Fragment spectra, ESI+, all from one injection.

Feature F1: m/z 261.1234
strong (>30%): 261.1234 [C14H17N2O3+ precursor] 201.1234 136.0758 [C8H10NO+]
medium (5-30%): 243.1340 233.1285 [C13H17N2O2+] 161.1285 155.0816 [C7H11N2O2+] 107.0492 [C7H7O+] 102.0914 [C5H12NO+] 100.0393 [C4H6NO2+]
Interpretation: [M+H]+ of C14H16N2O3: cyclo(tyrosyl-prolyl), O=C1NC(Cc2ccc(O)cc2)C(=O)N2CCCC12, or an isomer much like it. Likely class: Carboxylic acids and derivatives. Confidence 0.95. RT 1.5 min.
Possible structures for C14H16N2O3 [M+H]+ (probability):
cyclo(tyrosyl-prolyl), O=C1NC(Cc2ccc(O)cc2)C(=O)N2CCCC12 (0.49)
other (0.51)

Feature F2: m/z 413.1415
strong (>30%): 281.0994 [C10H13N6O4+ (piece *n1cnc2c(NC(=O)NC(C(=O)O)C(C)O)ncnc21)] 162.0411 [C6H4N5O+] 136.0619 [C5H6N5+ protonated adenine]
medium (5-30%): 282.1032 120.0656 [C4H10NO3+ (piece *NC(C(=O)O)C(C)O)]
weak (<5%): 163.0444
Interpretation: N6-Threonylcarbamoyladenosine, C15H20N6O8, [M+H]+, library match (level 2). SMILES O1C(CO)C(O)C(O)C1n1cnc2c(NC(=O)NC(C(=O)O)C(C)O)ncnc21. Class: Purine nucleosides. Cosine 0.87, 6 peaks. RT 1.8 min.

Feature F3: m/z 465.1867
strong (>30%): 465.1871 [C22H29N2O9+ precursor] 303.1341 [C16H19N2O4+] 285.1236 [C16H17N2O3+]
medium (5-30%): 447.1764 [C22H27N2O8+] 428.1817 304.1377 286.1270
weak (<5%): 448.1799 429.1855 195.0919 [C13H11N2+]
Interpretation: C22H29N2O9+; most likely C22H28N2O9 as [M+H]+. No structure assigned. Likely class: Harmala alkaloids. Confidence 0.98. RT 1.8 min.

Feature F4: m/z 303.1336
strong (>30%): 303.1341 [C16H19N2O4+ precursor] 285.1236 [C16H17N2O3+]
medium (5-30%): 286.1270 195.0918 [C13H11N2+] 171.1129 [C8H15N2O2+] 157.1337 144.1020 [C7H14NO2+] 143.1180 131.0685 130.0652 [C9H8N+]
Interpretation: The ion is C16H19N2O4+. Confidence 0.99. RT 1.9 min.
Possible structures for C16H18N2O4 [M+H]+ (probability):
Aspergillspin B, OCC(O)C(O)CC(O)c1nccc2c1[nH]c1ccccc12 (0.39)
other (0.61)

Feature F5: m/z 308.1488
strong (>30%): 143.0856 [C11H11+]
medium (5-30%): 290.1388 [C16H20NO4+] 262.1439 [C15H20NO3+] 144.0889 120.0656 [C4H10NO3+] 102.0550 [C4H8NO2+]
weak (<5%): 308.1492 [C16H22NO5+ precursor] 244.1334
Interpretation: C16H22NO5+; most likely C16H21NO5 as [M+H]+. No structure assigned. Likely class: Carboxylic acids and derivatives. Confidence 0.78. RT 2.0 min.

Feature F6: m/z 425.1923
strong (>30%): 389.1709 [C20H25N2O6+] 341.1497 [C19H21N2O4+]
medium (5-30%): 407.1815 [C20H27N2O7+] 390.1742 371.1605 [C20H23N2O5+] 342.1530 264.1232 [C14H18NO4+] 263.1391 [C14H19N2O3+] 120.0809 [C8H10N+] 116.0707 [C5H10NO2+]
Interpretation: C20H29N2O8+; most likely C20H28N2O8 as [M+H]+. No structure assigned. Likely class: Carboxylic acids and derivatives. Confidence 0.98. RT 2.1 min.
Possible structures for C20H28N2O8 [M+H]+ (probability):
O=C(CNC(Cc1ccccc1)C(=O)N1CCCC1C(=O)O)C(O)C(O)C(O)CO (in silico) (0.16)
O=C(O)C1CCCN1C(=O)C(Cc1ccccc1)NCC1(O)OC(CO)C(O)C1O (in silico) (0.03)
other (0.81)

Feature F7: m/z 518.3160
strong (>30%): 518.3170 [C23H44N5O8+ precursor] 319.2341 [C14H31N4O4+] 201.1234 [C9H17N2O3+] 200.0918 [C9H14NO4+]
medium (5-30%): 385.2447 [C18H33N4O5+] 334.1973 [C14H28N3O6+] 288.1192 [C11H18N3O6+] 267.1339 [C13H19N2O4+] 185.1286 [C9H17N2O2+] 100.0758 [C5H10NO+]
Interpretation: C23H44N5O8+; most likely C23H43N5O8 as [M+H]+. No structure assigned. Confidence 0.96. RT 2.1 min.
Possible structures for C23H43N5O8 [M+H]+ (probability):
NCCCCCN(O)C(=O)CCC(=O)NCCCCCN(O)C(=O)CCC(=O)NCCCCC(=O)O (in silico) (0.09)
CC(C)C(NC(=O)CCC(=O)N(O)CCCCCNC(=O)CCC(=O)N(O)CCCCCN)C(=O)O (in silico) (0.08)
other (0.83)

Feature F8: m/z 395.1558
strong (>30%): 378.1299 [C17H20N3O7+] 352.1506 [C16H22N3O6+] 335.1240 [C16H19N2O6+] 291.1341 [C15H19N2O4+] 175.0867 [C10H11N2O+]
medium (5-30%): 247.1443 [C14H19N2O2+] 219.0766 [C11H11N2O3+] 218.0925 [C11H12N3O2+] 217.0974 [C12H13N2O2+] 147.0918 [C9H11N2+]
Interpretation: The ion is C17H23N4O7+. Confidence 0.93. RT 2.2 min.

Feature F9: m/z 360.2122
strong (>30%): 243.1340 [C11H19N2O4+] 229.1185 [C10H17N2O4+] 201.1234 [C9H17N2O3+] 200.0918 [C9H14NO4+]
medium (5-30%): 247.1290 [C10H19N2O5+] 227.1391 [C11H19N2O3+] 217.1336 [C13H17N2O+] 197.1284 [C10H17N2O2+] 161.1286 [C7H17N2O2+] 100.0758 [C5H10NO+]
Interpretation: C16H30N3O6+; most likely C16H29N3O6 as [M+H]+. No structure assigned. Confidence 0.94. RT 2.2 min.

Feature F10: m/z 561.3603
strong (>30%): 401.2397 [C18H33N4O6+] 361.2447 [C16H33N4O5+] 201.1234 [C9H17N2O3+]
medium (5-30%): 561.3605 [C25H49N6O8+ precursor] 362.2482 283.1288 [C13H19N2O5+] 243.1340 [C11H19N2O4+] 183.1130 [C9H15N2O2+] 161.1285
weak (<5%): 154.0864 [C8H12NO2+]
Interpretation: [M+H]+ of C25H48N6O8. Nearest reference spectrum deferoxamine, CC(=O)N(O)CCCCCNC(=O)CCC(=O)N(O)CCCCCNC(=O)CCC(=O)N(O)CCCCCN; the fit is partial, so an isomer is as likely. RT 2.3 min.

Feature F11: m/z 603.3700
strong (>30%): 603.3712 [C27H51N6O9+ precursor] 419.2501 [C18H35N4O7+] 385.2447 201.1234 [C9H17N2O3+]
medium (5-30%): 503.3557 [C23H47N6O6+] 301.1394 [C13H21N2O6+] 267.1340 [C13H19N2O4+] 219.1340 [C9H19N2O4+] 185.1285 [C9H17N2O2+] 168.1020 [C9H14NO2+]
Interpretation: C27H51N6O9+; most likely C27H50N6O9 as [M+H]+. No structure assigned. Confidence 0.99. RT 2.3 min.
Possible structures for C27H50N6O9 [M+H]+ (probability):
NCCCCCNC(=O)CCC(=O)N(O)CCCCCNC(=O)CCC(=O)N(O)CCCCCNC(=O)CCC(=O)O (in silico) (0.12)
other (0.88)

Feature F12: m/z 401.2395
strong (>30%): 201.1234 [C9H17N2O3+]
medium (5-30%): 401.2397 [C18H33N4O6+ precursor] 283.1289 [C13H19N2O5+] 202.1269 183.1128 [C9H15N2O2+] 165.1023 [C9H13N2O+] 154.0863 [C8H12NO2+] 102.0914 100.0393 [C4H6NO2+]
weak (<5%): 166.0863 [C9H12NO2+]
Interpretation: Tentative: Bisucaberin (C18H32N4O6, [M+H]+), O=C1CCC(=O)N(O)CCCCCNC(=O)CCC(=O)N(O)CCCCCN1, or a close isomer. Possibly an in-source product of F10. RT 2.3 min.

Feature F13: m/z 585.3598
strong (>30%): 585.3608 [C27H49N6O8+ precursor] 401.2396 [C18H33N4O6+] 385.2447 [C18H33N4O5+] 267.1340 [C13H19N2O4+] 201.1234 [C9H17N2O3+] 185.1285 [C9H17N2O2+]
medium (5-30%): 386.2480 283.1288 [C13H19N2O5+] 183.1129 [C9H15N2O2+] 168.1020 [C9H14NO2+]
Interpretation: Tentative: dehydroxynocardamine (C27H48N6O8, [M+H]+), O=C1CCC(=O)NCCCCCN(O)C(=O)CCC(=O)NCCCCCN(O)C(=O)CCC(=O)NCCCCCN1, or a close isomer. Class: Macrolactams. RT 2.4 min.

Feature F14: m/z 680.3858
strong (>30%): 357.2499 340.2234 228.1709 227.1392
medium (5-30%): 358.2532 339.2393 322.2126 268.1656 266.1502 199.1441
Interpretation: Unassigned. RT 2.5 min.

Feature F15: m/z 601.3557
strong (>30%): 401.2396 [C18H33N4O6+] 201.1234 [C9H17N2O3+]
medium (5-30%): 402.2428 283.1289 [C13H19N2O5+] 183.1129 [C9H15N2O2+] 165.1023 [C9H13N2O+] 154.0863 [C8H12NO2+]
weak (<5%): 601.3558 [C27H49N6O9+ precursor] 202.1268 100.0393 [C4H6NO2+]
Interpretation: C27H48N6O9, seen as [M+H]+. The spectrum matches deferrioxamine E, O=C1CCC(=O)N(O)CCCCCNC(=O)CCC(=O)N(O)CCCCCNC(=O)CCC(=O)N(O)CCCCCN1 (MSI level 2). Belongs to Phenylpropanoids and polyketides / Macrolactams. RT 2.6 min.

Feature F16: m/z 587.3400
strong (>30%): 587.3398 [C26H47N6O9+ precursor] 401.2394 [C18H33N4O6+] 387.2238 [C17H31N4O6+] 201.1232 [C9H17N2O3+] 187.1077 [C8H15N2O3+]
medium (5-30%): 388.2270 283.1288 [C13H19N2O5+] 183.1128 [C9H15N2O2+] 166.0862 [C9H12NO2+] 154.0862 [C8H12NO2+]
Interpretation: Putatively desmethylenylnocardamine (C26H46N6O9, [M+H]+): O=C1CCC(=O)N(O)CCCCCNC(=O)CCC(=O)N(O)CCCCNC(=O)CCC(=O)N(O)CCCCCN1. Belongs to Phenylpropanoids and polyketides / Macrolactams. RT 2.7 min.

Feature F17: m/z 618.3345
strong (>30%): 201.1233 [C9H17N2O3+] 200.0917 [C9H14NO4+]
medium (5-30%): 419.2501 [C18H35N4O7+] 301.1394 [C13H21N2O6+] 219.1340 [C9H19N2O4+] 201.0952 182.0812 [C9H12NO3+] 154.0863 [C8H12NO2+] 100.0757 [C5H10NO+]
weak (<5%): 283.1289 [C13H19N2O5+]
Interpretation: C27H48N5O11+; most likely C27H47N5O11 as [M+H]+. No structure assigned. Likely class: Fatty Acyls. Confidence 0.97. RT 2.8 min.

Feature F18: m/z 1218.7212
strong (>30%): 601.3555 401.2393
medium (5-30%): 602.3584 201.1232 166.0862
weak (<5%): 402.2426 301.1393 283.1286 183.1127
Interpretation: Unknown. RT 2.9 min.

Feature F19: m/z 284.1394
strong (>30%): 130.0652 [C9H8N+ indolylmethyl (quinolinium)]
medium (5-30%): 284.1395 [C16H18N3O2+ precursor] 170.0601 [C11H8NO+] 132.0807 [C9H10N+ (piece *Cc1c[nH]c2ccccc12)] 131.0685
weak (<5%): 153.0659 [C7H9N2O2+ (piece *C1NC(=O)C2CCCN2C1=O)] 115.0866 [C5H11N2O+]
Interpretation: Neutral formula C16H17N3O2 ([M+H]+); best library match cyclo(L-Trp-L-Pro), SMILES c1cccc2c(CC3NC(=O)C4CCCN4C3=O)c[nH]c12. RT 3.0 min.

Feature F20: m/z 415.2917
strong (>30%): 213.1598 [C11H21N2O2+] 203.1391 [C9H19N2O3+] 185.1649 [C10H21N2O+]
medium (5-30%): 284.1969 [C14H26N3O3+] 231.1703 [C11H23N2O3+] 186.1683 185.1286 [C9H17N2O2+] 157.1337 [C8H17N2O+] 132.1019 [C6H14NO2+]
weak (<5%): 171.1128 [C8H15N2O2+]
Interpretation: C20H39N4O5+; most likely C20H38N4O5 as [M+H]+. No structure assigned. Likely class: Polypeptides. Confidence 0.99. RT 3.1 min.
Possible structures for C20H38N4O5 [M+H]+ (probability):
CC(C)CC(NC(=O)C(C)NC(=O)C(CC(C)C)NC(=O)C(N)C(C)C)C(=O)O (0.04)
CCC(C)C(N)C(=O)NC(C(=O)NC(C)C(=O)NC(CC(C)C)C(=O)O)C(C)C (in silico) (0.03)
CC(C)CC(N)C(=O)NC(C(=O)NC(C)C(=O)NC(CC(C)C)C(=O)O)C(C)C (in silico) (0.03)
CCC(C)C(N)C(=O)NC(C(=O)NC(C)C(=O)NC(C(=O)O)C(C)CC)C(C)C (in silico) (0.03)
other (0.87)

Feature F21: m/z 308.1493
strong (>30%): 264.1230 [C14H18NO4+] 143.0856 [C11H11+] 117.0699 [C9H9+]
medium (5-30%): 265.1265 208.0968 [C11H14NO3+] 163.0754 [C10H11O2+] 145.1012 [C11H13+] 120.0655 [C4H10NO3+] 105.0699 [C8H9+] 102.0550 [C4H8NO2+]
Interpretation: C16H22NO5+; most likely C16H21NO5 as [M+H]+. No structure assigned. Likely class: Carboxylic acids and derivatives. Confidence 0.82. RT 3.3 min.

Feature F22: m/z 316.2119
strong (>30%): 271.1541 [C14H23O5+] 253.1436 [C14H21O4+] 235.1330 [C14H19O3+] 183.0653 155.0704 [C8H11O3+]
medium (5-30%): 254.1469 248.0378 236.1366 215.1029 201.1235
Interpretation: The ion is C16H30NO5+. Confidence 0.97. RT 3.3 min.

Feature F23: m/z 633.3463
strong (>30%): 215.1027 [C9H15N2O4+]
medium (5-30%): 419.2500 [C18H35N4O7+] 219.1339 [C9H19N2O4+] 216.1062 201.1233 [C9H17N2O3+]
weak (<5%): 415.2188 301.1392 [C13H21N2O6+] 283.1287 120.0655 [C4H10NO3+] 100.0393
Interpretation: C27H49N6O11+; most likely C27H48N6O11 as [M+H]+. No structure assigned. Likely class: Fatty Acyls. Confidence 0.97. RT 3.4 min.
Possible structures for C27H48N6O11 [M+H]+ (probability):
O=C(O)CCC(=O)NCCCCCN(O)C(=O)CCC(=O)NCCCCCN(O)C(=O)CCC(=O)NCCCCC[N+](=O)[O-] (in silico) (0.14)
CC(=O)N(O)CCCNC(=O)CCC(=O)N(O)CCCCCNC(=O)CCC(=O)N(O)CCCCCNC(=O)CCC(=O)O (in silico) (0.03)
other (0.83)

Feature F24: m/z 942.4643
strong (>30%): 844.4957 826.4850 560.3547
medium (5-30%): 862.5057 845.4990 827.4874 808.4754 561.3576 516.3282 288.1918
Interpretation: No annotation. RT 3.5 min.

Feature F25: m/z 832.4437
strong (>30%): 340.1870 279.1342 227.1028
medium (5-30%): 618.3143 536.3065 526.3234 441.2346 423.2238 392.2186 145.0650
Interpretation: No confident match or formula. RT 3.6 min.

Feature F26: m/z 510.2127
strong (>30%): 310.0711 [C17H12NO5+] 258.0762 [C14H12NO4+] 230.0449 [C12H8NO4+] 121.1012 [C9H13+]
medium (5-30%): 492.2013 [C28H30NO7+] 428.1852 [C27H26NO4+] 406.1290 [C23H20NO6+] 348.1597 [C22H22NO3+] 348.0867 [C20H14NO5+] 334.0706 [C19H12NO5+]
Interpretation: C28H31NO8, [M+H]+: Hygrocin D or an isomer (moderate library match). C1(O)C=CC(CC)CCC(=O)c2c(O)c(C)cc3c2C(=O)C=C2NC(=O)C(C=C(C)C(=O)OC1C)C23O. RT 4.0 min.

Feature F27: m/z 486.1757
strong (>30%): 293.1170 [C19H17O3+] 261.0909 [C18H13O2+]
medium (5-30%): 294.1203 278.0937 [C18H14O3+•] 262.0942
weak (<5%): 358.1198 279.0970 141.0181
Interpretation: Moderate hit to Echoside B, COc1c(-c2ccccc2)cc(OC2OC(C(=O)O)C(O)C(O)C2O)c(-c2ccccc2)c1O; C25H24O9 as [M+NH4]+. The formula is firmer than the structure. (Benzene and substituted derivatives). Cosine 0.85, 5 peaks. RT 4.3 min.

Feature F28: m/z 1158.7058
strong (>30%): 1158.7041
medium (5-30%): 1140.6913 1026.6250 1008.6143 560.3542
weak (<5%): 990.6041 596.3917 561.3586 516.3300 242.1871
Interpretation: No confident match or formula. RT 4.4 min.

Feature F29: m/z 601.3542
strong (>30%): 401.2398 [C18H33N4O6+] 201.1234 [C9H17N2O3+]
medium (5-30%): 601.3568 [C27H49N6O9+ precursor] 356.2545 288.1919 283.1290 [C13H19N2O5+] 242.1865 183.1127 [C9H15N2O2+] 166.0865 [C9H12NO2+] 165.1023 [C9H13N2O+]
Interpretation: Formula C27H48N6O9, ion [M+H]+. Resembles deferrioxamine E (O=C1CCC(=O)N(O)CCCCCNC(=O)CCC(=O)N(O)CCCCCNC(=O)CCC(=O)N(O)CCCCCN1) but not peak for peak; possibly an isomer. Compound class: Macrolactams. RT 4.5 min.

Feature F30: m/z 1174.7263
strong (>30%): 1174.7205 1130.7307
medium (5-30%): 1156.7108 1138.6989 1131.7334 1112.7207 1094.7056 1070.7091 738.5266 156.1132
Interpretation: No annotation. RT 5.3 min.

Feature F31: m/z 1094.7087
strong (>30%): 1094.7100 [C58H100N3O16+ precursor] 1050.7198 [C57H100N3O14+] 1032.7086 [C57H98N3O13+]
medium (5-30%): 1076.6981 [C58H98N3O15+] 1058.6898 [C58H96N3O14+] 1051.7227 1033.7130 1014.6989 [C57H96N3O12+] 990.7018 [C55H96N3O12+] 153.1275 [C10H17O+]
Interpretation: C58H100N3O16+; most likely C58H99N3O16 as [M+H]+. No structure assigned. Confidence 0.92. RT 6.9 min.

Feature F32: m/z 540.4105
strong (>30%): 157.1224 [C9H17O2+] 115.0754 [C6H11O2+]
medium (5-30%): 215.1642 [C12H23O3+] 175.1329 [C9H19O3+] 158.1256 117.0910 [C6H13O2+] 101.0961 [C6H13O+]
weak (<5%): 233.1747 177.0910 159.1380
Interpretation: C27H58NO9+; most likely C27H54O9 as [M+NH4]+. No structure assigned. Confidence 0.95. RT 7.0 min.
Possible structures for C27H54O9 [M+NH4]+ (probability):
C=CCOCC(C)OCC(C)OCC(C)OCC(C)OCC(C)OCC(C)OCC(C)OCC(C)O (in silico) (0.14)
C=CCOC(C)COC(C)COC(C)COC(C)COC(C)COC(C)COC(C)COC(C)CO (in silico) (0.04)
other (0.82)

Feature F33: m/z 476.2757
strong (>30%): 433.2329 [C19H39NaO7P+]
medium (5-30%): 476.2754 [C21H44NNaO7P+ precursor] 434.2364 415.2221 [C19H37NaO6P+] 313.2738 [C19H37O3+]
weak (<5%): 195.0029 [C3H9NaO6P+] 164.0086 [C2H8NNaO4P+] 123.0805 120.9662 113.0597
Interpretation: LPE 16:0, C21H44NO7P, [M+Na]+ (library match). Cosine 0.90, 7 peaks. RT 7.2 min.

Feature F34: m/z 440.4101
strong (>30%): 440.4101 [C27H54NO3+ precursor] 340.3213 [C21H42NO2+]
medium (5-30%): 341.3247 300.2897 [C18H38NO2+] 283.2633 [C18H35O2+]
weak (<5%): 384.3474 301.2944 123.1169 123.0804 123.0417
Interpretation: C27H54NO3+; most likely C27H53NO3 as [M+H]+. No structure assigned. Confidence 0.95. RT 7.5 min.
Possible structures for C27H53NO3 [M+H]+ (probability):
CCCCCCCCCCCCCCCC(=O)OCCN1C(C)(C)CC(O)CC1(C)C (in silico) (0.21)
other (0.79)

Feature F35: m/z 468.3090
strong (>30%): 327.2896 [C20H39O3+]
medium (5-30%): 328.2925 313.2741 [C19H37O3+] 296.2948 [C19H38NO+] 155.0105 [C3H8O5P+] 123.0804 [C8H11O+] 123.0417
weak (<5%): 123.1168 113.0597 [C6H9O2+] 109.1013 [C8H13+]
Interpretation: Fragments are those of a lysophosphatidylethanolamine. Mass fits LPE 17:0, C22H46NO7P, as [M+H]+. RT 7.5 min.

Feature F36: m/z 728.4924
strong (>30%): 661.4314 [C38H61O9+] 643.4200 [C38H59O8+] 625.4080 [C38H57O7+] 317.2112 [C20H29O3+] 251.1643 [C15H23O3+] 135.0804 [C9H11O+]
medium (5-30%): 607.3984 515.3361 321.2060 [C19H29O4+] 125.0961 [C8H13O+]
Interpretation: C39H70NO11+; most likely C39H66O11 as [M+NH4]+. No structure assigned. Confidence 0.94. RT 7.7 min.

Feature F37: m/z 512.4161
strong (>30%): 340.2928 327.2014 [C14H31O8+] 133.0859 [C6H13O3+]
medium (5-30%): 339.2896 283.1750 [C12H27O7+] 177.1121 [C8H17O4+] 123.0804 [C8H11O+]
weak (<5%): 239.1491 [C10H23O6+] 155.0102 123.0414
Interpretation: C26H58NO8+; most likely C26H54O8 as [M+NH4]+. No structure assigned. Likely class: Organooxygen compounds. Confidence 0.91. RT 7.8 min.
Possible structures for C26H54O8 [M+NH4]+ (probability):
Dodecylheptaglycol, CCCCCCCCCCCCOCCOCCOCCOCCOCCOCCOCCO (0.38)
CCCCCCCCCCC(C)OCCOCCOCCOCCOCCOCCOCCO (in silico) (0.04)
CCCCCCCC(CCCC)OCCOCCOCCOCCOCCOCCOCCO (0.04)
other (0.54)

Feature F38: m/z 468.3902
strong (>30%): 368.3524 [C23H46NO2+] 283.1752 [C12H27O7+] 177.1122 133.0859
medium (5-30%): 328.3212 311.2944 239.1490 [C10H23O6+] 195.1227 [C8H19O5+]
weak (<5%): 284.1789 123.0802 [C8H11O+]
Interpretation: The ion is C24H54NO7+. Likely class: Organooxygen compounds. Confidence 0.96. RT 7.8 min.

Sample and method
Organism or sample type: Streptomyces sp.
Mass spectrometer: Q Exactive
Study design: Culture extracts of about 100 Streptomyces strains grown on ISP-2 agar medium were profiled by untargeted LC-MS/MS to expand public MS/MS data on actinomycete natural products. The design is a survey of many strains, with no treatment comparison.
Sample: time: 14 days; method: C18 reversed phase, positive mode DDA, Q Exactive; material: culture extract; medium: ISP-2 agar; extract: methanol
Data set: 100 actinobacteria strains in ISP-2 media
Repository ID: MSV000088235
